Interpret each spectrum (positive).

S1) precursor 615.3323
strong (>30%): 157.097 [C7H13N2O2+] 167.081 [C8H11N2O2+] 185.092 [C8H13N2O3+] 201.123 [C9H17N2O3+] 280.164 [C14H22N3O3+] 387.222
medium (5-30%): 129.103 [C6H13N2O+] 173.128 [C8H17N2O2+] 203.137 [C9H19N2O3+] 290.169 [C12H24N3O5+] 298.175 [C14H24N3O4+] 388.224 395.193 613.335
Call: Ion C27H47N6O10+, likely [M+H]+ of C27H46N6O10; structure open. Likely class: Polypeptides. tR 4.0 min.

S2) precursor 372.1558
strong (>30%): 148.051 176.081 [C9H10N3O+ from *CCCn1nc2ccccn2c1=O]
medium (5-30%): 148.087 [C8H10N3+] 149.054 177.084 372.157 [C19H23ClN5O+ (precursor)]
weak (<5%): 133.076 [C8H9N2+] 237.114
Call: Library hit: Trazodone; C19H22ClN5O; [M+H]+; C1CN(CCCn2nc3ccccn3c2=O)CCN1c1cccc(Cl)c1. A positional isomer or stereoisomer could give the same spectrum. Class: Diazinanes. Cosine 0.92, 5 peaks. tR 4.6 min.

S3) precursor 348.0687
strong (>30%): 136.062 137.046
medium (5-30%): 97.029 [C5H5O2+] 119.036
weak (<5%): 93.990 98.040 124.162 124.951 133.858 182.079 196.923 202.973 238.082 313.205
Call: adenosine 5'-monophosphate, Nc1ncnc2c1ncn2C1OC(COP(=O)(O)O)C(O)C1O or a close isomer (C10H14N5O7P, [M+H]+). Likely class: Purine nucleotides. tR 0.4 min.
Possible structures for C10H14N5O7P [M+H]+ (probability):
  adenosine 5'-monophosphate, Nc1ncnc2c1ncn2C1OC(COP(=O)(O)O)C(O)C1O (0.48)
  2'-Adenylic acid, Nc1ncnc2c1ncn2C1OC(CO)C(O)C1OP(=O)(O)O (0.06)
  3'-AMP, Nc1ncnc2c1ncn2C1OC(CO)C(OP(=O)(O)O)C1O (0.05)
  7-(5-O-phosphono-ribofuranosyl)-7H-purin-2-amine, N=c1nc2ncn(C3OC(COP(=O)(O)O)C(O)C3O)c2c[nH]1 (0.04)
  N=c1ncn(P(=O)(O)O)c2c1ncn2C1OC(CO)C(O)C1O (0.04)
  not listed (0.33)

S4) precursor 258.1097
strong (>30%): 98.986 104.108 [C5H14NO+] 125.000 [C2H6O4P+] 166.062 [C5H13NO3P+] 184.073 [C5H15NO4P+]
medium (5-30%): 102.092 [C5H12NO+] 105.111 123.055 126.003 132.073 136.064 137.047 258.110 [C8H21NO6P+ (precursor)]
weak (<5%): 143.010 [C2H8O5P+]
Call: Composition C8H21NO6P+; not identified further. Likely class: Glycerophospholipids. tR 0.4 min.

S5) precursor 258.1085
strong (>30%): 104.107 [C5H14NO+] 125.001 [C2H6O4P+] 184.072 [C5H15NO4P+]
medium (5-30%): 98.986 101.949 104.131 120.087 133.032 136.924 146.112 166.062 [C5H13NO3P+] 176.077 177.055 225.085
Call: Composition C8H21NO6P+; not identified further. tR 0.9 min.

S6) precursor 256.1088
strong (>30%): 131.073 139.031 [C8H8Cl+] 166.041 [C9H9ClN+] 167.049 238.098 [C13H17ClNO+]
medium (5-30%): 103.055 [C8H7+] 130.065 [C9H8N+] 132.080 [C9H10N+] 141.029 167.025 [C9H8ClO+] 169.046 184.052 [C9H11ClNO+] 239.100 240.096
Call: C13H18ClNO2, [M+H]+: Radafaxine or an isomer (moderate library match). CC1NC(C)(C)COC1(O)c1cccc(Cl)c1. Class: Organoheterocyclic compounds > Oxazinanes. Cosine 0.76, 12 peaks. tR 3.5 min.

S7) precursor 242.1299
strong (>30%): 168.057 [C9H11ClN+]
medium (5-30%): 115.054 [C9H7+] 116.062 132.081 [C9H10N+] 151.031 153.031 169.061 170.054
weak (<5%): 117.061 130.066 131.072 133.088 166.042 186.065
Call: Best structure, with high confidence: threo-Dihydrobupropion, CC(NC(C)(C)C)C(O)c1cccc(Cl)c1 (C13H20ClNO, [M+H]+). Likely class: Benzene and substituted derivatives. tR 4.2 min.
Possible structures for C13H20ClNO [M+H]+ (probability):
  threo-Dihydrobupropion, CC(NC(C)(C)C)C(O)c1cccc(Cl)c1 (0.92)
  not listed (0.08)

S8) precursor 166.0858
strong (>30%): 103.055 [C8H7+] 120.081 [C8H10N+ phenylalanine immonium]
medium (5-30%): 91.055 [C7H7+ benzyl/tropylium] 104.057 118.064 [C8H8N+] 121.084
weak (<5%): 93.071 102.047 119.073 131.046
Call: Best structure, with high confidence: Phenylalanine, NC(Cc1ccccc1)C(=O)O (C9H11NO2, [M+H]+). Likely class: Carboxylic acids and derivatives. tR 0.5 min.
Possible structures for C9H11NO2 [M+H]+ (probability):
  Phenylalanine, NC(Cc1ccccc1)C(=O)O (0.92)
  not listed (0.08)

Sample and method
Species: Homo sapiens
Acquired on: maXis
Preparation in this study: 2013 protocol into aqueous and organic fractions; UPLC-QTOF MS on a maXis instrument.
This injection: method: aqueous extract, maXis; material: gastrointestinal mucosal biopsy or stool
Project: Human dataset
